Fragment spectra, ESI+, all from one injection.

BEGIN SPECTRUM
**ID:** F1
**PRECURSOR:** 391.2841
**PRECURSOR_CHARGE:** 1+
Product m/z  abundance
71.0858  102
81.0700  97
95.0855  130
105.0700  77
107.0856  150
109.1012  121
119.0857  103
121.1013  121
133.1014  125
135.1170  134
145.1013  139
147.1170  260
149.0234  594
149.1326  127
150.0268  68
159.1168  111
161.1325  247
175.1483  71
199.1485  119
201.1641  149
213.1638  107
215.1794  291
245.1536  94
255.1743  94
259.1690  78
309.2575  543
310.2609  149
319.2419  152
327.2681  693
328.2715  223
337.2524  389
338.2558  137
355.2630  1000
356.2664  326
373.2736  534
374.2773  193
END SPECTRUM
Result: [M+H]+ of 12-Ketolithocholic acid (C24H38O4); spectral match. CC(CCC(=O)O)C1CCC2C3CCC4CC(O)CCC4(C)C3CC(=O)C12C. Belongs to Lipids and lipid-like molecules / Steroids and steroid derivatives. tR 270 s.
Assigned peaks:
373.2736 C24H37O3+ (H2O lost)
355.2630 C24H35O2+ (2 H2O lost)
337.2524 C24H33O+ (3 H2O lost)
327.2681 C23H35O+ (CH2O2 + H2O lost)
319.2419 C24H31+ (H8O4 lost)
309.2575 C23H33+ (CH6O4 lost)
259.1690 C17H23O2+ (C7H16O2 lost)
245.1536 C16H21O2+ (C8H18O2 lost)
215.1794 C16H23+ (C8H16O4 lost)
213.1638 C16H21+ (C8H18O4 lost)
201.1641 C15H21+ (C9H18O4 lost)
199.1485 C15H19+ (C9H20O4 lost)
175.1483 C13H19+
161.1325 C12H17+
159.1168 C12H15+
149.1326 C11H17+
147.1170 C11H15+
145.1013 C11H13+
135.1170 C10H15+
133.1014 C10H13+
121.1013 C9H13+
119.0857 C9H11+
109.1012 C8H13+
107.0856 C8H11+
105.0700 C8H9+
95.0855 C7H11+

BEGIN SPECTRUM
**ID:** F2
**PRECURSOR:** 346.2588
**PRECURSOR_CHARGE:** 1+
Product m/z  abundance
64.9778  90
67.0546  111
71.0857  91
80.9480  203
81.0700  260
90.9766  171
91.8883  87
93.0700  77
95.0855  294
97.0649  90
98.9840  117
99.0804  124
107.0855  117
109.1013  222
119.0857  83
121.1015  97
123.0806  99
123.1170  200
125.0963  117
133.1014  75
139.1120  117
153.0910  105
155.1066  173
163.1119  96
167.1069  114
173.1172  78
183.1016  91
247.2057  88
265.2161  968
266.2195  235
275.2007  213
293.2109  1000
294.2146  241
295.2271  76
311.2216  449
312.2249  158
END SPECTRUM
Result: Likely formula C18H32O5 ([M+NH4]+, ion C18H36NO5+). tR 274 s.
Assigned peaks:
311.2216 C18H31O4+ (H2O + NH3 lost)
293.2109 C18H29O3+ (2 H2O + NH3 lost)
275.2007 C18H27O2+ (H9NO3 lost)
265.2161 C17H29O2+ (CH7NO3 lost)
247.2057 C17H27O+ (CH9NO4 lost)
183.1016 C10H15O3+ (C8H21NO2 lost)
173.1172 C9H17O3+ (C9H19NO2 lost)
167.1069 C10H15O2+ (C8H21NO3 lost)
163.1119 C11H15O+ (C7H21NO4 lost)
155.1066 C9H15O2+ (C9H21NO3 lost)
153.0910 C9H13O2+ (C9H23NO3 lost)
139.1120 C9H15O+
133.1014 C10H13+
125.0963 C8H13O+
123.1170 C9H15+
123.0806 C8H11O+
121.1015 C9H13+
119.0857 C9H11+
109.1013 C8H13+
107.0855 C8H11+
99.0804 C6H11O+
97.0649 C6H9O+
95.0855 C7H11+
93.0700 C7H9+
81.0700 C6H9+
71.0857 C5H11+
67.0546 C5H7+

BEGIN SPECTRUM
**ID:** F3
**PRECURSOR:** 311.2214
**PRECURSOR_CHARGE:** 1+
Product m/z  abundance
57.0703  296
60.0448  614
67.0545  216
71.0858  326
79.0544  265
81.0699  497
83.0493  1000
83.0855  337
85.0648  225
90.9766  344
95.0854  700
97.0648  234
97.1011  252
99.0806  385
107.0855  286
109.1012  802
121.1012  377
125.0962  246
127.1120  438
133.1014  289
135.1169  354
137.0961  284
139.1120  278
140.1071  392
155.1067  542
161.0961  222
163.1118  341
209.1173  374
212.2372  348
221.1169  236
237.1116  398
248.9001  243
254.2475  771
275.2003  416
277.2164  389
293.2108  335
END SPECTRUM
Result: Ion formula C18H31O4+; adduct and structure open. tR 278 s.
Assigned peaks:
293.2108 C18H29O3+ (H2O lost)
275.2003 C18H27O2+ (2 H2O lost)
209.1173 C12H17O3+ (C6H14O lost)
163.1118 C11H15O+ (C7H16O3 lost)
161.0961 C11H13O+ (C7H18O3 lost)
155.1067 C9H15O2+ (C9H16O2 lost)
139.1120 C9H15O+ (C9H16O3 lost)
137.0961 C9H13O+ (C9H18O3 lost)
135.1169 C10H15+ (C8H16O4 lost)
133.1014 C10H13+ (C8H18O4 lost)
127.1120 C8H15O+ (C10H16O3 lost)
125.0962 C8H13O+ (C10H18O3 lost)
121.1012 C9H13+ (C9H18O4 lost)
109.1012 C8H13+
107.0855 C8H11+
99.0806 C6H11O+
97.1011 C7H13+
97.0648 C6H9O+
95.0854 C7H11+
85.0648 C5H9O+
83.0855 C6H11+
83.0493 C5H7O+
81.0699 C6H9+
79.0544 C6H7+
71.0858 C5H11+
67.0545 C5H7+
57.0703 C4H9+

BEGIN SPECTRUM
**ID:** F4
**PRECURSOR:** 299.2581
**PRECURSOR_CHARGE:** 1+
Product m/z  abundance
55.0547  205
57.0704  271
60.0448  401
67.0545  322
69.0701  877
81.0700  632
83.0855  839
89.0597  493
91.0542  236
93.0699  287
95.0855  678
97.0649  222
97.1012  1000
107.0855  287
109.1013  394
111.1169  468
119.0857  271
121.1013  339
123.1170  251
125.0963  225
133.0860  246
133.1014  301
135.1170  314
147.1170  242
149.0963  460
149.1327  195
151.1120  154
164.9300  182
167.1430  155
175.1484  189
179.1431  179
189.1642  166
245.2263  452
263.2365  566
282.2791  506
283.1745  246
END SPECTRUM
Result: Ion formula C18H35O3+; adduct and structure open. tR 279 s.
Assigned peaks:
263.2365 C18H31O+ (2 H2O lost)
245.2263 C18H29+ (3 H2O lost)
167.1430 C11H19O+ (C7H16O2 lost)
151.1120 C10H15O+ (C8H20O2 lost)
149.1327 C11H17+ (C7H18O3 lost)
149.0963 C10H13O+ (C8H22O2 lost)
147.1170 C11H15+ (C7H20O3 lost)
135.1170 C10H15+ (C8H20O3 lost)
133.1014 C10H13+ (C8H22O3 lost)
125.0963 C8H13O+ (C10H22O2 lost)
123.1170 C9H15+ (C9H20O3 lost)
121.1013 C9H13+ (C9H22O3 lost)
119.0857 C9H11+ (C9H24O3 lost)
111.1169 C8H15+ (C10H20O3 lost)
109.1013 C8H13+ (C10H22O3 lost)
107.0855 C8H11+ (C10H24O3 lost)
97.1012 C7H13+
97.0649 C6H9O+
95.0855 C7H11+
93.0699 C7H9+
91.0542 C7H7+
83.0855 C6H11+
81.0700 C6H9+
69.0701 C5H9+
67.0545 C5H7+
57.0704 C4H9+
55.0547 C4H7+

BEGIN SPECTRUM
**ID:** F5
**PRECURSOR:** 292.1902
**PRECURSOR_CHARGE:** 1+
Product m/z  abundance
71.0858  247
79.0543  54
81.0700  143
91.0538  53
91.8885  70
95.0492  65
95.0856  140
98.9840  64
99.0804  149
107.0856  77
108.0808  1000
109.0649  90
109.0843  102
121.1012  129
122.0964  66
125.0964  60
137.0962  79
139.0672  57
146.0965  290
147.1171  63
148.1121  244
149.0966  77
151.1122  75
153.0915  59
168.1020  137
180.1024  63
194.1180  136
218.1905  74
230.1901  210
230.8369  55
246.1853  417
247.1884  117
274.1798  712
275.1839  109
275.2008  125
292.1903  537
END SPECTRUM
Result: Likely formula C17H25NO3 ([M+H]+, ion C17H26NO3+). tR 280 s.
Assigned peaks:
292.1903 precursor
274.1798 C17H24NO2+ (H2O lost)
246.1853 C16H24NO+ (CH2O2 lost)
230.1901 C16H24N+ (CH2O3 lost)
218.1905 C15H24N+ (C2H2O3 lost)
194.1180 C11H16NO2+ (C6H10O lost)
180.1024 C10H14NO2+ (C7H12O lost)
168.1020 C9H14NO2+ (C8H12O lost)
153.0915 C9H13O2+ (C8H13NO lost)
151.1122 C10H15O+ (C7H11NO2 lost)
149.0966 C10H13O+ (C7H13NO2 lost)
148.1121 C10H14N+ (C7H12O3 lost)
147.1171 C11H15+ (C6H11NO3 lost)
146.0965 C10H12N+ (C7H14O3 lost)
137.0962 C9H13O+ (C8H13NO2 lost)
125.0964 C8H13O+ (C9H13NO2 lost)
122.0964 C8H12N+ (C9H14O3 lost)
121.1012 C9H13+ (C8H13NO3 lost)
109.0649 C7H9O+ (C10H17NO2 lost)
108.0808 C7H10N+ (C10H16O3 lost)
107.0856 C8H11+ (C9H15NO3 lost)
99.0804 C6H11O+ (C11H15NO2 lost)
95.0856 C7H11+ (C10H15NO3 lost)
95.0492 C6H7O+ (C11H19NO2 lost)
91.0538 C7H7+
81.0700 C6H9+
79.0543 C6H7+
71.0858 C5H11+

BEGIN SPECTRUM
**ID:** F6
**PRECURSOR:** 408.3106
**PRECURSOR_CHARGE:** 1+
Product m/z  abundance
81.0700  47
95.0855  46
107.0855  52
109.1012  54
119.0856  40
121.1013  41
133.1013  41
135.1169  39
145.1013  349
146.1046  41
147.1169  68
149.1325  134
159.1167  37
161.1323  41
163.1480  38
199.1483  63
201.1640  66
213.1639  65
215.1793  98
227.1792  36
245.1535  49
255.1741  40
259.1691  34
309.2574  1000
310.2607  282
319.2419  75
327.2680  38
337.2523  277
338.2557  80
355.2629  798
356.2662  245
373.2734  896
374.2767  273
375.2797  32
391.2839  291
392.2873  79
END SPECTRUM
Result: C24H38O4, [M+NH4]+: 12-Ketolithocholic acid or an isomer (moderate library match). CC(CCC(=O)O)C1CCC2C3CCC4CC(O)CCC4(C)C3CC(=O)C12C. (Lipids and lipid-like molecules > Steroids and steroid derivatives). tR 281 s.
Assigned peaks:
391.2839 C24H39O4+ (NH3 lost)
373.2734 C24H37O3+ (H2O + NH3 lost)
355.2629 C24H35O2+ (2 H2O + NH3 lost)
337.2523 C24H33O+ (H9NO3 lost)
309.2574 C23H33+ (CH9NO4 lost)
215.1793 C16H23+ (C8H19NO4 lost)
213.1639 C16H21+ (C8H21NO4 lost)
201.1640 C15H21+
199.1483 C15H19+
163.1480 C12H19+
161.1323 C12H17+
159.1167 C12H15+
149.1325 C11H17+
147.1169 C11H15+
145.1013 C11H13+
135.1169 C10H15+
133.1013 C10H13+
121.1013 C9H13+
119.0856 C9H11+
109.1012 C8H13+
107.0855 C8H11+
95.0855 C7H11+
81.0700 C6H9+

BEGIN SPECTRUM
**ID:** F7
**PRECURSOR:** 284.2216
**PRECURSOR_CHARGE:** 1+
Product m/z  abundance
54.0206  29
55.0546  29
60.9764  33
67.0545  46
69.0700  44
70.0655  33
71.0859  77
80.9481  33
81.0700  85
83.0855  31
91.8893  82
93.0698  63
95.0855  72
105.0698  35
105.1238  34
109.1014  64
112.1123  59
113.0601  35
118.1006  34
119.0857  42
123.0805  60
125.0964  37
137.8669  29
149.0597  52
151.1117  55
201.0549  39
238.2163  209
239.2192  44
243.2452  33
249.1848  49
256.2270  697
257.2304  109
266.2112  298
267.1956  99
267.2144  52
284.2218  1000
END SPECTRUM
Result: Ion formula C16H30NO3+; adduct and structure open. tR 282 s.
Assigned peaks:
284.2218 precursor
267.1956 C16H27O3+ (NH3 lost)
266.2112 C16H28NO2+ (H2O lost)
256.2270 C15H30NO2+ (CO lost)
249.1848 C16H25O2+ (H2O + NH3 lost)
238.2163 C15H28NO+ (CH2O2 lost)
151.1117 C10H15O+ (C6H15NO2 lost)
149.0597 C9H9O2+ (C7H21NO lost)
125.0964 C8H13O+ (C8H17NO2 lost)
123.0805 C8H11O+ (C8H19NO2 lost)
119.0857 C9H11+ (C7H19NO3 lost)
113.0601 C6H9O2+ (C10H21NO lost)
112.1123 C7H14N+ (C9H16O3 lost)
109.1014 C8H13+ (C8H17NO3 lost)
105.0698 C8H9+ (C8H21NO3 lost)
95.0855 C7H11+ (C9H19NO3 lost)
93.0698 C7H9+ (C9H21NO3 lost)
83.0855 C6H11+
81.0700 C6H9+
71.0859 C5H11+
70.0655 C4H8N+
69.0700 C5H9+
67.0545 C5H7+
55.0546 C4H7+

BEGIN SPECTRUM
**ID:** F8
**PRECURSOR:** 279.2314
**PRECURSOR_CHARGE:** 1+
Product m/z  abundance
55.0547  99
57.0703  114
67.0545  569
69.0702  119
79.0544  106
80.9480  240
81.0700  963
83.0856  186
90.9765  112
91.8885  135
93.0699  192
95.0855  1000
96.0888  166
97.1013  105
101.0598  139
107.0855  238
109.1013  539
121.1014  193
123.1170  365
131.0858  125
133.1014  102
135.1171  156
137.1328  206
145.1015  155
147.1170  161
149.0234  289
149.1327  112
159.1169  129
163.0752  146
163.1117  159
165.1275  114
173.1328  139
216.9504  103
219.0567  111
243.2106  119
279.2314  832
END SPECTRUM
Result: Ion formula C18H31O2+; adduct and structure open. Likely class: Fatty Acyls. tR 284 s.
Assigned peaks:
279.2314 precursor
243.2106 C18H27+ (2 H2O lost)
165.1275 C11H17O+ (C7H14O lost)
163.1117 C11H15O+ (C7H16O lost)
149.1327 C11H17+ (C7H14O2 lost)
147.1170 C11H15+ (C7H16O2 lost)
145.1015 C11H13+ (C7H18O2 lost)
137.1328 C10H17+ (C8H14O2 lost)
135.1171 C10H15+ (C8H16O2 lost)
133.1014 C10H13+ (C8H18O2 lost)
131.0858 C10H11+ (C8H20O2 lost)
123.1170 C9H15+ (C9H16O2 lost)
121.1014 C9H13+ (C9H18O2 lost)
109.1013 C8H13+ (C10H18O2 lost)
107.0855 C8H11+ (C10H20O2 lost)
101.0598 C5H9O2+ (C13H22 lost)
97.1013 C7H13+ (C11H18O2 lost)
95.0855 C7H11+ (C11H20O2 lost)
93.0699 C7H9+ (C11H22O2 lost)
83.0856 C6H11+ (C12H20O2 lost)
81.0700 C6H9+ (C12H22O2 lost)
79.0544 C6H7+
69.0702 C5H9+
67.0545 C5H7+
57.0703 C4H9+
55.0547 C4H7+

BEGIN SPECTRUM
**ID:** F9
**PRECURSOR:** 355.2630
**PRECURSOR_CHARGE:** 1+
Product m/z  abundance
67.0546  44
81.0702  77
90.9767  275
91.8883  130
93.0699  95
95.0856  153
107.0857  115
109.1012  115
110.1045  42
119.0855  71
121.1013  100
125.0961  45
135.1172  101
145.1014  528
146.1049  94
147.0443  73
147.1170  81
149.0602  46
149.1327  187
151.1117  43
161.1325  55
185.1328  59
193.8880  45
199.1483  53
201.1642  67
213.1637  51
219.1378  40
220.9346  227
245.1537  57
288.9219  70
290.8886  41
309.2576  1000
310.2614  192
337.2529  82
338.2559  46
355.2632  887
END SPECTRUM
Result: Ion formula C24H35O2+; adduct and structure open. May be an in-source fragment. tR 284 s.
Assigned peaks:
355.2632 precursor
337.2529 C24H33O+ (H2O lost)
309.2576 C23H33+ (CH2O2 lost)
245.1537 C16H21O2+ (C8H14 lost)
219.1378 C14H19O2+ (C10H16 lost)
213.1637 C16H21+ (C8H14O2 lost)
201.1642 C15H21+ (C9H14O2 lost)
199.1483 C15H19+ (C9H16O2 lost)
185.1328 C14H17+ (C10H18O2 lost)
161.1325 C12H17+ (C12H18O2 lost)
151.1117 C10H15O+
149.1327 C11H17+
149.0602 C9H9O2+
147.1170 C11H15+
147.0443 C9H7O2+
145.1014 C11H13+
135.1172 C10H15+
125.0961 C8H13O+
121.1013 C9H13+
119.0855 C9H11+
109.1012 C8H13+
107.0857 C8H11+
95.0856 C7H11+
93.0699 C7H9+
81.0702 C6H9+
67.0546 C5H7+

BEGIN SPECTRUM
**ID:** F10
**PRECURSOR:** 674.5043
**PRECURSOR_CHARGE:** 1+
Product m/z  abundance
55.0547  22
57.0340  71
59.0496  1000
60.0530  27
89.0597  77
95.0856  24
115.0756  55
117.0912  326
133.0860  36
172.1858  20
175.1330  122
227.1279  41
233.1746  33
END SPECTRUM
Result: C33H68O12, seen as [M+NH4]+; assigned to PPG (11), CC(O)COC(C)COC(C)COC(C)COC(C)COC(C)COC(C)COC(C)COC(C)COC(C)COC(C)CO. Likely class: Organooxygen compounds. tR 285 s.
Assigned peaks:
227.1279 C12H19O4+
175.1330 C9H19O3+
117.0912 C6H13O2+
115.0756 C6H11O2+
89.0597 C4H9O2+ from *COC(C)CO
59.0496 C3H7O+
57.0340 C3H5O+
Ranked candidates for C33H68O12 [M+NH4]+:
PPG (11), CC(O)COC(C)COC(C)COC(C)COC(C)COC(C)COC(C)COC(C)COC(C)COC(C)COC(C)CO: 0.92
other: 0.08

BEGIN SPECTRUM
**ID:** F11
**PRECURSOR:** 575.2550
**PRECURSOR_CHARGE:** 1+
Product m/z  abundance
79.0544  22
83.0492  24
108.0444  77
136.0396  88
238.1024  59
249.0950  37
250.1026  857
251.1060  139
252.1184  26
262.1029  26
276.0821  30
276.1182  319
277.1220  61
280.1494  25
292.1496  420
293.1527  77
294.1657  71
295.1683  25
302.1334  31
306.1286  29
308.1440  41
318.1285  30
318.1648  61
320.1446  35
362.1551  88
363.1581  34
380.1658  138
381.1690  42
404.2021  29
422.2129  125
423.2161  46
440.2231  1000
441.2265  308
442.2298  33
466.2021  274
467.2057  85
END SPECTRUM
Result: Formula C33H35FN2O6, ion [M+H]+. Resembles para-Hydroxyatorvastatin (C(C(O)CCn1c(-c2ccc(F)cc2)c(-c2ccccc2)c(C(=O)Nc2ccc(O)cc2)c1C(C)C)C(O)CC(=O)O) but not peak for peak; possibly an isomer. The isomer ortho-Hydroxyatorvastatin (CC(C)c1c(C(=O)Nc2ccccc2O)c(-c2ccccc2)c(-c2ccc(F)cc2)n1CCC(O)CC(O)CC(=O)O) fits about as well. tR 286 s.
Assigned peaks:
318.1648 C22H21FN+
302.1334 C21H17FN+
294.1657 C20H21FN+
292.1496 C20H19FN+
280.1494 C19H19FN+
276.1182 C19H15FN+
276.0821 C18H11FNO+
262.1029 C18H13FN+
252.1184 C17H15FN+
250.1026 C17H13FN+
238.1024 C16H13FN+
108.0444 C6H6NO+
83.0492 C5H7O+
79.0544 C6H7+

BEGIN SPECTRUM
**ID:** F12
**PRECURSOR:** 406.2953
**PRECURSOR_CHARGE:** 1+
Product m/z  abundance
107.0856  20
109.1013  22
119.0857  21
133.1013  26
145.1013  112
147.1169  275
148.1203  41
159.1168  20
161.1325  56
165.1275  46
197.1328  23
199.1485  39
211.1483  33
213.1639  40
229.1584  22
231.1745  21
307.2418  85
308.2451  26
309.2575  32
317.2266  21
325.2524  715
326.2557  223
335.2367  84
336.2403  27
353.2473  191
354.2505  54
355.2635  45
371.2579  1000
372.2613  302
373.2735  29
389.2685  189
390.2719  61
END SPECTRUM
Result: Likely formula C24H36O4 ([M+NH4]+, ion C24H40NO4+). Likely class: Steroids and steroid derivatives. tR 286 s.
Assigned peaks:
389.2685 C24H37O4+ (NH3 lost)
371.2579 C24H35O3+ (H2O + NH3 lost)
353.2473 C24H33O2+ (2 H2O + NH3 lost)
335.2367 C24H31O+ (H9NO3 lost)
325.2524 C23H33O+ (CH7NO3 lost)
307.2418 C23H31+ (CH9NO4 lost)
213.1639 C16H21+ (C8H19NO4 lost)
165.1275 C11H17O+
161.1325 C12H17+
147.1169 C11H15+
145.1013 C11H13+
Ranked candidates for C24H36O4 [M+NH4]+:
3,12-Diketocholanic acid, CC(CCC(=O)O)C1CCC2C3CCC4CC(=O)CCC4(C)C3CC(=O)C12C: 0.45
3,7-Diketocholanic acid, CC(CCC(=O)O)C1CCC2C3C(=O)CC4CC(=O)CCC4(C)C3CCC12C: 0.07
other: 0.48

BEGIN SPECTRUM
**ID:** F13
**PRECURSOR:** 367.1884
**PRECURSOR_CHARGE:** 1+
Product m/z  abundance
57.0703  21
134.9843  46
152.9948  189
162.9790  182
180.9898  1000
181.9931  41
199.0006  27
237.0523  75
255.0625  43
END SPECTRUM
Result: Likely formula C16H31O7P ([M+H]+, ion C16H32O7P+). Likely class: Organic phosphonic acids and derivatives. tR 286 s.
Assigned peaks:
255.0625 C8H16O7P+ (C8H16 lost)
237.0523 C8H14O6P+ (C8H18O lost)
180.9898 C4H6O6P+ (C12H26O lost)
162.9790 C4H4O5P+
152.9948 C3H6O5P+
134.9843 C3H4O4P+
Ranked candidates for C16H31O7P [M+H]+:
CCCCOC(=O)CC(C(=O)O)P(=O)(OCCCC)OCCCC (in silico): 0.07
CCCCOC(=O)CC(C(=O)OCCCC)P(=O)(OCC)OCC (in silico): 0.05
other: 0.88

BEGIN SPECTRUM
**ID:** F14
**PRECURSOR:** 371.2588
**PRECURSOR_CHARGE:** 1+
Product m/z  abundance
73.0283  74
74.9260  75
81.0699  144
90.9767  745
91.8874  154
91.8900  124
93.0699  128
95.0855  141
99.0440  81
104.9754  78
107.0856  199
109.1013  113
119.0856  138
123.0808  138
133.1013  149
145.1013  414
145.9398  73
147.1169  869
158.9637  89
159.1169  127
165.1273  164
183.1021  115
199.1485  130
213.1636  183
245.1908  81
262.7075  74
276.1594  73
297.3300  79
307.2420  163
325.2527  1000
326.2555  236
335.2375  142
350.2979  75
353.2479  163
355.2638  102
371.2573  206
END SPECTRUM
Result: Ion formula C24H35O3+; adduct and structure open. Likely class: Steroids and steroid derivatives. tR 287 s.
Assigned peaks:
371.2573 precursor
353.2479 C24H33O2+ (H2O lost)
335.2375 C24H31O+ (2 H2O lost)
325.2527 C23H33O+ (CH2O2 lost)
307.2420 C23H31+ (CH2O2 + H2O lost)
245.1908 C17H25O+ (C7H10O2 lost)
213.1636 C16H21+ (C8H14O3 lost)
199.1485 C15H19+ (C9H16O3 lost)
183.1021 C10H15O3+ (C14H20 lost)
165.1273 C11H17O+
159.1169 C12H15+
147.1169 C11H15+
145.1013 C11H13+
133.1013 C10H13+
123.0808 C8H11O+
119.0856 C9H11+
109.1013 C8H13+
107.0856 C8H11+
99.0440 C5H7O2+
95.0855 C7H11+
93.0699 C7H9+
81.0699 C6H9+
73.0283 C3H5O2+
Ranked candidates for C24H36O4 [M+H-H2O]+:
3,12-Diketocholanic acid, CC(CCC(=O)O)C1CCC2C3CCC4CC(=O)CCC4(C)C3CC(=O)C12C: 0.42
other: 0.58

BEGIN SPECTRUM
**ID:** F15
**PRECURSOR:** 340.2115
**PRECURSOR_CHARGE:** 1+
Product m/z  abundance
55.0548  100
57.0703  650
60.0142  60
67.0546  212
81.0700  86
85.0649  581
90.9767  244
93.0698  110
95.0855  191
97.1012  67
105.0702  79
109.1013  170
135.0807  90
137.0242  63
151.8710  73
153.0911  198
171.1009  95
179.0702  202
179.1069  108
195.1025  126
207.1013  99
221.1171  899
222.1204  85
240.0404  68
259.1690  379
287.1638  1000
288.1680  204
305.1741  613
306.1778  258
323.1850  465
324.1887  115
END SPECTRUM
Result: Ion formula C18H30NO5+; adduct and structure open. tR 290 s.
Assigned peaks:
323.1850 C18H27O5+ (NH3 lost)
305.1741 C18H25O4+ (H2O + NH3 lost)
287.1638 C18H23O3+ (2 H2O + NH3 lost)
259.1690 C17H23O2+ (CH7NO3 lost)
221.1171 C13H17O3+ (C5H13NO2 lost)
207.1013 C12H15O3+ (C6H15NO2 lost)
195.1025 C11H15O3+ (C7H15NO2 lost)
179.1069 C11H15O2+ (C7H15NO3 lost)
179.0702 C10H11O3+ (C8H19NO2 lost)
171.1009 C9H15O3+ (C9H15NO2 lost)
153.0911 C9H13O2+ (C9H17NO3 lost)
137.0242 C7H5O3+
135.0807 C9H11O+
109.1013 C8H13+
105.0702 C8H9+
97.1012 C7H13+
95.0855 C7H11+
93.0698 C7H9+
85.0649 C5H9O+
81.0700 C6H9+
67.0546 C5H7+
57.0703 C4H9+
55.0548 C4H7+

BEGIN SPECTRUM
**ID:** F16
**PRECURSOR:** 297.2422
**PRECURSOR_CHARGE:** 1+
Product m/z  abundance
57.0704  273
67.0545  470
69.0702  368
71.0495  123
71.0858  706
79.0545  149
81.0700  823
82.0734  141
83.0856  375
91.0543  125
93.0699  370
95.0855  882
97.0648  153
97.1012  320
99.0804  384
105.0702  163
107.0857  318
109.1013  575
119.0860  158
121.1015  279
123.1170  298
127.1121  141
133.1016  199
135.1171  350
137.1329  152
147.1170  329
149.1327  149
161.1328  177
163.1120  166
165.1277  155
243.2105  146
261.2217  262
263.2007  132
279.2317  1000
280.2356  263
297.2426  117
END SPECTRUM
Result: Ion formula C18H33O3+; adduct and structure open. tR 290 s.
Assigned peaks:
297.2426 precursor
279.2317 C18H31O2+ (H2O lost)
263.2007 C17H27O2+ (CH6O lost)
261.2217 C18H29O+ (2 H2O lost)
243.2105 C18H27+ (3 H2O lost)
165.1277 C11H17O+ (C7H16O2 lost)
163.1120 C11H15O+ (C7H18O2 lost)
161.1328 C12H17+ (C6H16O3 lost)
149.1327 C11H17+ (C7H16O3 lost)
147.1170 C11H15+ (C7H18O3 lost)
137.1329 C10H17+ (C8H16O3 lost)
135.1171 C10H15+ (C8H18O3 lost)
133.1016 C10H13+ (C8H20O3 lost)
127.1121 C8H15O+ (C10H18O2 lost)
123.1170 C9H15+ (C9H18O3 lost)
121.1015 C9H13+ (C9H20O3 lost)
119.0860 C9H11+ (C9H22O3 lost)
109.1013 C8H13+ (C10H20O3 lost)
107.0857 C8H11+ (C10H22O3 lost)
105.0702 C8H9+ (C10H24O3 lost)
99.0804 C6H11O+ (C12H22O2 lost)
97.1012 C7H13+
97.0648 C6H9O+
95.0855 C7H11+
93.0699 C7H9+
91.0543 C7H7+
83.0856 C6H11+
81.0700 C6H9+
79.0545 C6H7+
71.0858 C5H11+
71.0495 C4H7O+
69.0702 C5H9+
67.0545 C5H7+
57.0704 C4H9+

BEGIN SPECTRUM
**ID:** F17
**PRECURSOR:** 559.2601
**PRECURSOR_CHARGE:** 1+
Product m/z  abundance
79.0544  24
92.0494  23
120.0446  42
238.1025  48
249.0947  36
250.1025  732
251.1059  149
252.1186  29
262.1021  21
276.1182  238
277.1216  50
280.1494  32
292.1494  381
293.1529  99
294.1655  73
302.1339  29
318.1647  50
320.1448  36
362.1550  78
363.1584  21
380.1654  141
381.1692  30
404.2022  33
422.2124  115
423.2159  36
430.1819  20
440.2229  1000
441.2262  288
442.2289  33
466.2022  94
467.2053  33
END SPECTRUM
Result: Likely formula C33H35FN2O5 ([M+H]+, ion C33H36FN2O5+). Likely class: Pyrroles. tR 290 s.
Assigned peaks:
318.1647 C22H21FN+
294.1655 C20H21FN+
292.1494 C20H19FN+
276.1182 C19H15FN+
250.1025 C17H13FN+
238.1025 C16H13FN+
120.0446 C7H6NO+

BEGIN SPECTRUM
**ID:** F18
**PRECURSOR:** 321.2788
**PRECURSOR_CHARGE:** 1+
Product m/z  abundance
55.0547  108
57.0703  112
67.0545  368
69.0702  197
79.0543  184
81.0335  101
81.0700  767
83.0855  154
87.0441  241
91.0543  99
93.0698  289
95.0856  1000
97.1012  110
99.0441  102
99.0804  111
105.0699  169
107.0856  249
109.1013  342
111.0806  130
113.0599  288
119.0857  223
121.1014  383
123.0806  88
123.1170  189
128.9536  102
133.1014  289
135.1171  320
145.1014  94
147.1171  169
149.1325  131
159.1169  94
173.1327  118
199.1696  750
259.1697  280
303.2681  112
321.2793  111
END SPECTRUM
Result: Ion formula C21H37O2+; adduct and structure open. tR 292 s.
Assigned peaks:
321.2793 precursor
303.2681 C21H35O+ (H2O lost)
199.1696 C12H23O2+ (C9H14 lost)
173.1327 C13H17+ (C8H20O2 lost)
159.1169 C12H15+ (C9H22O2 lost)
149.1325 C11H17+ (C10H20O2 lost)
147.1171 C11H15+ (C10H22O2 lost)
145.1014 C11H13+ (C10H24O2 lost)
135.1171 C10H15+ (C11H22O2 lost)
133.1014 C10H13+ (C11H24O2 lost)
123.1170 C9H15+ (C12H22O2 lost)
123.0806 C8H11O+ (C13H26O lost)
121.1014 C9H13+
119.0857 C9H11+
113.0599 C6H9O2+
111.0806 C7H11O+
109.1013 C8H13+
107.0856 C8H11+
105.0699 C8H9+
99.0804 C6H11O+
99.0441 C5H7O2+
97.1012 C7H13+
95.0856 C7H11+
93.0698 C7H9+
91.0543 C7H7+
87.0441 C4H7O2+
83.0855 C6H11+
81.0700 C6H9+
81.0335 C5H5O+
79.0543 C6H7+
69.0702 C5H9+
67.0545 C5H7+
57.0703 C4H9+
55.0547 C4H7+
